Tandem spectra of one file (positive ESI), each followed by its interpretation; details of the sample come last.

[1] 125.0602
125.0582 | 13 = precursor
110.0356 | 16 = C6H6O2+•
107.0476 | 3
97.0637 | 52 = C6H9O+
96.9593 | 4
83.0119 | 73 = C4H3O2+
81.0692 | 17 = C6H9+
79.0927 | 2
79.0532 | 100 = C6H7+
79.0163 | 34
78.0450 | 11 = C6H6+•
77.0376 | 35 = C6H5+
69.0701 | 21 = C5H9+
69.0319 | 9
67.9327 | 14
57.0333 | 7 = C3H5O+
56.9635 | 41
55.9331 | 32
55.0528 | 15
55.0171 | 10 = C3H3O+
53.0371 | 16
51.0206 | 7
43.0164 | 63
41.0373 | 36
Assignment: Composition C7H9O2+; not identified further. RT = 1.6 min.
Ranked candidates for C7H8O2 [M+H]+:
  0.06 5-ethylidene-3-methylfuran-2-one, CC=C1C=C(C)C(=O)O1
  0.05 3-propan-2-ylcyclobut-3-ene-1,2-dione, CC(C)c1cc(=O)c1=O
  0.05 5-propan-2-ylidenefuran-2-one, CC(C)=C1C=CC(=O)O1
  0.05 3-prop-1-enyl-2H-furan-5-one, CC=CC1=CC(=O)OC1
  0.03 5-propylidenefuran-2-one, CCC=C1C=CC(=O)O1
  0.76 none of these

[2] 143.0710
110.0348 | 6
97.0637 | 8 = C6H9O+
95.0465 | 3
83.0121 | 100
82.0403 | 6
79.0534 | 11
77.0381 | 62 = C6H5+
69.0685 | 5
68.9964 | 5
67.0535 | 6 = C5H7+
65.0363 | 3
60.9852 | 2
57.0325 | 17 = C3H5O+
55.0524 | 2
55.0168 | 23 = C3H3O+
53.0377 | 6 = C4H5+
51.0222 | 22 = C4H3+
45.0326 | 3 = C2H5O+
43.0173 | 80 = C2H3O+
41.0375 | 74 = C3H5+
Assignment: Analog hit: 1,3-Cyclohexanedione | O=C1CCCC(=O)C1 | [M+H]+ | delta +30.0106 | +CH2O. Formula C7H10O3, [M+H]+. The scaffold is a hypothesis. RT = 1.6 min

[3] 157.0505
139.0380 | 10 = C7H7O3+
111.0433 | 100 = C6H7O2+
93.0323 | 6 = C6H5O+
83.0481 | 12 = C5H7O+
71.0118 | 4
69.0328 | 3
68.9963 | 3
65.0379 | 8 = C5H5+
55.0532 | 35 = C4H7+
55.0168 | 4 = C3H3O+
43.0170 | 7 = C2H3O+
41.0374 | 2
Assignment: C7H9O4+; most likely C7H8O4 as [M+H]+. No structure assigned. RT = 1.7 min.
Ranked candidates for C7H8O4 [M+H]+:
  0.08 2,5-bis(hydroxymethyl)pyran-4-one, O=c1cc(CO)occ1CO
  0.04 3-hydroxy-2-(hydroxymethyl)-6-methylpyran-4-one, Cc1cc(=O)c(O)c(CO)o1
  0.04 3-hydroxy-6-(hydroxymethyl)-2-methylpyran-4-one, Cc1oc(CO)cc(=O)c1O
  0.84 none of these

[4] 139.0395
139.0383 | 22 = precursor
111.0431 | 100 = C6H7O2+
106.9773 | 4
99.0083 | 5
96.9940 | 2
85.0279 | 12 = C4H5O2+
83.0494 | 7 = C5H7O+
77.0375 | 6 = C6H5+
73.0011 | 3
71.0115 | 12 = C3H3O2+
68.9959 | 9 = C3HO2+
67.0160 | 12
66.0454 | 10
65.0382 | 17 = C5H5+
56.9638 | 82
55.0532 | 43 = C4H7+
55.0161 | 2
54.0458 | 7
47.9929 | 21
45.9946 | 14
43.0171 | 24 = C2H3O+
Assignment: Composition C7H7O3+; not identified further. RT = 1.6 min.
Ranked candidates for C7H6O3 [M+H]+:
  0.15 6-methyl-4-oxopyran-2-carbaldehyde, Cc1cc(=O)cc(C=O)o1
  0.11 3-methyl-4-oxopyran-2-carbaldehyde, Cc1c(C=O)occc1=O
  0.08 5-methyl-4-oxopyran-2-carbaldehyde, Cc1coc(C=O)cc1=O
  0.66 none of these

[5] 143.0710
125.0585 | 23 = C7H9O2+
97.0641 | 58 = C6H9O+
83.0478 | 2
83.0120 | 100 = C4H3O2+
81.0690 | 14 = C6H9+
79.0531 | 37 = C6H7+
77.0376 | 8 = C6H5+
69.0685 | 12 = C5H9+
67.0529 | 3
60.9864 | 3
55.0170 | 7 = C3H3O+
43.0169 | 12 = C2H3O+
41.0374 | 11 = C3H5+
Assignment: Composition C7H11O3+; not identified further. RT = 1.7 min

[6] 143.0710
97.0644 | 18 = C6H9O+
83.0123 | 100 = C4H3O2+
79.0537 | 10 = C6H7+
78.0457 | 7
77.0378 | 46 = C6H5+
69.0331 | 4
60.9840 | 8
57.0331 | 3
55.0544 | 5 = C4H7+
55.0163 | 13
53.0373 | 5 = C4H5+
51.0215 | 13
43.0166 | 66
41.0373 | 61
Assignment: C7H11O3+; most likely C7H10O3 as [M+H]+. No structure assigned. RT = 1.7 min

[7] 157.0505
111.0430 | 64 = C6H7O2+
110.0334 | 3
93.0326 | 6 = C6H5O+
82.0400 | 4
81.0327 | 5 = C5H5O+
71.0118 | 34 = C3H3O2+
69.0329 | 5 = C4H5O+
68.9961 | 32 = C3HO2+
67.0161 | 3
65.0381 | 67 = C5H5+
55.0532 | 82 = C4H7+
55.0167 | 25 = C3H3O+
54.0456 | 6
53.0377 | 44 = C4H5+
53.0011 | 5 = C3HO+
52.0303 | 2
51.0225 | 4
43.0170 | 100 = C2H3O+
41.0375 | 20 = C3H5+
Assignment: C7H9O4+; most likely C7H8O4 as [M+H]+. No structure assigned. RT = 1.7 min.
Ranked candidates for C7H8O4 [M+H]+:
  0.24 2,5-bis(hydroxymethyl)pyran-4-one, O=c1cc(CO)occ1CO
  0.07 3-hydroxy-2-(hydroxymethyl)-6-methylpyran-4-one, Cc1cc(=O)c(O)c(CO)o1
  0.04 Epoxydon, O=C1C(CO)=CC(O)C2OC12
  0.04 O=c1ccoc(CO)c1CO (in silico)
  0.03 3-hydroxy-6-(hydroxymethyl)-2-methylpyran-4-one, Cc1oc(CO)cc(=O)c1O
  0.58 none of these

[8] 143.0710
125.0588 | 16 = C7H9O2+
107.0480 | 5 = C7H7O+
97.0644 | 53 = C6H9O+
83.0119 | 100 = C4H3O2+
81.0691 | 6 = C6H9+
79.0533 | 22 = C6H7+
77.0378 | 5 = C6H5+
69.0685 | 17 = C5H9+
55.0167 | 7 = C3H3O+
53.0374 | 3
43.0169 | 13 = C2H3O+
41.0374 | 11 = C3H5+
Assignment: Composition C7H11O3+; not identified further. RT = 1.6 min

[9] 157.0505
157.0488 | 24 = precursor
139.0382 | 100 = C7H7O3+
111.0433 | 100 = C6H7O2+
93.0323 | 3
83.0482 | 23 = C5H7O+
69.0325 | 2
68.9963 | 3
65.0378 | 2
55.0531 | 13 = C4H7+
43.0173 | 3
Assignment: C7H9O4+; most likely C7H8O4 as [M+H]+. No structure assigned. RT = 1.7 min

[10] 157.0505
111.0429 | 74 = C6H7O2+
110.0357 | 2
109.0270 | 5 = C6H5O2+
93.0328 | 4
85.0279 | 4 = C4H5O2+
83.0480 | 6 = C5H7O+
83.0119 | 7 = C4H3O2+
81.0318 | 6
71.0118 | 26 = C3H3O2+
69.0320 | 4
68.9961 | 46 = C3HO2+
67.0174 | 2
65.0380 | 70 = C5H5+
64.0302 | 2
56.0566 | 4
55.0530 | 71 = C4H7+
55.0168 | 21 = C3H3O+
53.0376 | 50 = C4H5+
53.0003 | 3
43.0168 | 100 = C2H3O+
41.0373 | 24
41.0016 | 2
Assignment: C7H9O4+; most likely C7H8O4 as [M+H]+. No structure assigned. RT = 1.7 min.
Ranked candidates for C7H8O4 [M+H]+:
  0.24 2,5-bis(hydroxymethyl)pyran-4-one, O=c1cc(CO)occ1CO
  0.07 3-hydroxy-2-(hydroxymethyl)-6-methylpyran-4-one, Cc1cc(=O)c(O)c(CO)o1
  0.04 Epoxydon, O=C1C(CO)=CC(O)C2OC12
  0.04 O=c1ccoc(CO)c1CO (in silico)
  0.03 3-hydroxy-6-(hydroxymethyl)-2-methylpyran-4-one, Cc1oc(CO)cc(=O)c1O
  0.58 none of these

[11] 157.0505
157.0489 | 14 = precursor
139.0380 | 71 = C7H7O3+
116.9761 | 6
113.0221 | 8 = C5H5O3+
111.0433 | 100 = C6H7O2+
93.0324 | 3
83.0479 | 20 = C5H7O+
83.0119 | 11 = C4H3O2+
71.0116 | 6 = C3H3O2+
56.9634 | 4
55.0529 | 17 = C4H7+
55.0171 | 7 = C3H3O+
43.0161 | 3
Assignment: C7H9O4+; most likely C7H8O4 as [M+H]+. No structure assigned. RT = 1.6 min

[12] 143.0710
83.0119 | 100 = C4H3O2+
79.0528 | 12 = C6H7+
77.0377 | 52 = C6H5+
69.0332 | 2
67.0519 | 2
65.0379 | 5 = C5H5+
64.0303 | 4
60.9863 | 10
55.0535 | 5 = C4H7+
55.0240 | 6
55.0167 | 17 = C3H3O+
53.0379 | 7 = C4H5+
52.0303 | 3
51.0215 | 22
45.0327 | 3
43.0538 | 11 = C3H7+
43.0172 | 38 = C2H3O+
41.0374 | 73 = C3H5+
Assignment: C7H11O3+; most likely C7H10O3 as [M+H]+. No structure assigned. RT = 1.7 min

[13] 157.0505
139.0381 | 12 = C7H7O3+
111.0434 | 100 = C6H7O2+
93.0324 | 7 = C6H5O+
83.0482 | 13 = C5H7O+
71.0121 | 5 = C3H3O2+
69.0330 | 2
68.9962 | 3
65.0380 | 10 = C5H5+
55.0534 | 31 = C4H7+
55.0168 | 4
43.0170 | 7 = C2H3O+
41.0375 | 4 = C3H5+
Assignment: C7H9O4+; most likely C7H8O4 as [M+H]+. No structure assigned. RT = 1.7 min.
Ranked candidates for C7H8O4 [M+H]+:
  0.08 2,5-bis(hydroxymethyl)pyran-4-one, O=c1cc(CO)occ1CO
  0.04 3-hydroxy-2-(hydroxymethyl)-6-methylpyran-4-one, Cc1cc(=O)c(O)c(CO)o1
  0.04 3-hydroxy-6-(hydroxymethyl)-2-methylpyran-4-one, Cc1oc(CO)cc(=O)c1O
  0.84 none of these

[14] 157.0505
139.0375 | 17 = C7H7O3+
111.0432 | 100 = C6H7O2+
97.0274 | 2
93.0321 | 5 = C6H5O+
85.0274 | 6 = C4H5O2+
83.0480 | 8 = C5H7O+
83.0116 | 19 = C4H3O2+
69.0333 | 7 = C4H5O+
68.9963 | 9 = C3HO2+
67.0177 | 2
65.0381 | 19 = C5H5+
55.0529 | 29 = C4H7+
55.0165 | 10 = C3H3O+
43.0175 | 11 = C2H3O+
41.0372 | 4
Assignment: C7H9O4+; most likely C7H8O4 as [M+H]+. No structure assigned. RT = 1.6 min.
Ranked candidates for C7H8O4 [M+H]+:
  0.08 2,5-bis(hydroxymethyl)pyran-4-one, O=c1cc(CO)occ1CO
  0.04 3-hydroxy-2-(hydroxymethyl)-6-methylpyran-4-one, Cc1cc(=O)c(O)c(CO)o1
  0.04 3-hydroxy-6-(hydroxymethyl)-2-methylpyran-4-one, Cc1oc(CO)cc(=O)c1O
  0.84 none of these

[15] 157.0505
157.0489 | 25 = precursor
139.0383 | 99 = C7H7O3+
111.0434 | 100 = C6H7O2+
97.0276 | 2
93.0327 | 5 = C6H5O+
83.0482 | 22 = C5H7O+
71.0120 | 2
65.0383 | 2
55.0533 | 18 = C4H7+
43.0173 | 2
Assignment: C7H9O4+; most likely C7H8O4 as [M+H]+. No structure assigned. RT = 1.7 min

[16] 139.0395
76.9679 | 18
71.0115 | 7 = C3H3O2+
66.0437 | 11
65.0382 | 69 = C5H5+
56.9637 | 97
55.0527 | 32
55.0168 | 21 = C3H3O+
54.9850 | 17
53.0374 | 37 = C4H5+
43.0171 | 100 = C2H3O+
40.9685 | 16
Assignment: Composition C7H7O3+; not identified further. RT = 1.7 min.
Ranked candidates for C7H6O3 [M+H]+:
  0.12 6-methyl-4-oxopyran-2-carbaldehyde, Cc1cc(=O)cc(C=O)o1
  0.08 Cc1occc(=O)c1C=O (in silico)
  0.06 3-methyl-4-oxopyran-2-carbaldehyde, Cc1c(C=O)occc1=O
  0.74 none of these

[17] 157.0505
111.0430 | 92 = C6H7O2+
109.0270 | 3
93.0325 | 5 = C6H5O+
85.0279 | 3
83.0479 | 6 = C5H7O+
83.0118 | 10 = C4H3O2+
81.0319 | 8
71.0118 | 36 = C3H3O2+
69.0326 | 8 = C4H5O+
68.9963 | 42 = C3HO2+
67.0179 | 5 = C4H3O+
66.0454 | 4
65.0380 | 76 = C5H5+
57.0323 | 5 = C3H5O+
55.0532 | 100 = C4H7+
55.0167 | 23 = C3H3O+
53.0375 | 73 = C4H5+
53.0019 | 11 = C3HO+
51.0209 | 2
43.0170 | 98 = C2H3O+
41.0373 | 22
Assignment: C7H9O4+; most likely C7H8O4 as [M+H]+. No structure assigned. RT = 1.7 min.
Ranked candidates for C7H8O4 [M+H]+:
  0.24 2,5-bis(hydroxymethyl)pyran-4-one, O=c1cc(CO)occ1CO
  0.07 3-hydroxy-2-(hydroxymethyl)-6-methylpyran-4-one, Cc1cc(=O)c(O)c(CO)o1
  0.04 Epoxydon, O=C1C(CO)=CC(O)C2OC12
  0.04 O=c1ccoc(CO)c1CO (in silico)
  0.03 3-hydroxy-6-(hydroxymethyl)-2-methylpyran-4-one, Cc1oc(CO)cc(=O)c1O
  0.58 none of these

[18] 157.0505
120.9530 | 5
111.0428 | 71 = C6H7O2+
85.0290 | 3
83.0109 | 21
72.9854 | 12
72.9349 | 5
71.0121 | 36 = C3H3O2+
69.0331 | 36 = C4H5O+
68.9960 | 9 = C3HO2+
67.0168 | 15 = C4H3O+
66.0457 | 11
65.0828 | 3
65.0376 | 100 = C5H5+
55.0537 | 66 = C4H7+
55.0172 | 33 = C3H3O+
53.9374 | 21
53.0373 | 14 = C4H5+
43.0173 | 67 = C2H3O+
41.0371 | 34
Assignment: C7H9O4+; most likely C7H8O4 as [M+H]+. No structure assigned. RT = 1.6 min.
Ranked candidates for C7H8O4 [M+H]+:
  0.24 2,5-bis(hydroxymethyl)pyran-4-one, O=c1cc(CO)occ1CO
  0.07 3-hydroxy-2-(hydroxymethyl)-6-methylpyran-4-one, Cc1cc(=O)c(O)c(CO)o1
  0.04 Epoxydon, O=C1C(CO)=CC(O)C2OC12
  0.04 O=c1ccoc(CO)c1CO (in silico)
  0.03 3-hydroxy-6-(hydroxymethyl)-2-methylpyran-4-one, Cc1oc(CO)cc(=O)c1O
  0.58 none of these

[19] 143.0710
97.0646 | 5 = C6H9O+
83.0116 | 100 = C4H3O2+
79.0531 | 13 = C6H7+
77.0378 | 50 = C6H5+
69.0688 | 10 = C5H9+
69.0329 | 4
68.9964 | 6 = C3HO2+
60.9857 | 6
57.0328 | 9 = C3H5O+
55.9332 | 5
55.0165 | 17
53.0376 | 16 = C4H5+
51.0216 | 20
45.0324 | 3
43.0165 | 42
41.0374 | 64 = C3H5+
Assignment: C7H11O3+; most likely C7H10O3 as [M+H]+. No structure assigned. RT = 1.6 min

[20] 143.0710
125.0587 | 18 = C7H9O2+
107.0483 | 7 = C7H7O+
97.0639 | 36 = C6H9O+
83.0121 | 100 = C4H3O2+
81.0692 | 6 = C6H9+
79.0532 | 34 = C6H7+
77.0377 | 3
69.0681 | 10
55.0546 | 2
55.0163 | 2
53.0374 | 5 = C4H5+
43.0167 | 11 = C2H3O+
41.0373 | 18
Assignment: Composition C7H11O3+; not identified further. RT = 1.7 min

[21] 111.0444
95.0125 | 29 = C5H3O2+
68.9981 | 27
68.0257 | 100
55.9327 | 30
55.0419 | 28
43.0170 | 70 = C2H3O+
42.0089 | 73
41.0378 | 67 = C3H5+
41.0011 | 62 = C2HO+
Assignment: Composition C6H7O2+; not identified further. RT = 1.7 min

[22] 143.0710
143.0692 | 36 = precursor
125.0587 | 100 = C7H9O2+
97.0641 | 36 = C6H9O+
83.0479 | 3
83.0116 | 38 = C4H3O2+
81.0688 | 4 = C6H9+
79.0531 | 7 = C6H7+
69.0686 | 7 = C5H9+
Assignment: Composition C7H11O3+; not identified further. RT = 1.7 min

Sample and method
Sample origin: Aspergillus christenseniae
Instrument: 6545 Q-TOF LC/MS
Study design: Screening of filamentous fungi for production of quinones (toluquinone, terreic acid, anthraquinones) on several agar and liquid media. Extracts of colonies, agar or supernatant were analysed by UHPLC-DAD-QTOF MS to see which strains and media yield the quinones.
This injection: setting: agar plate screening; strain: IBT 22043; medium: malt extract autolysate agar
Project: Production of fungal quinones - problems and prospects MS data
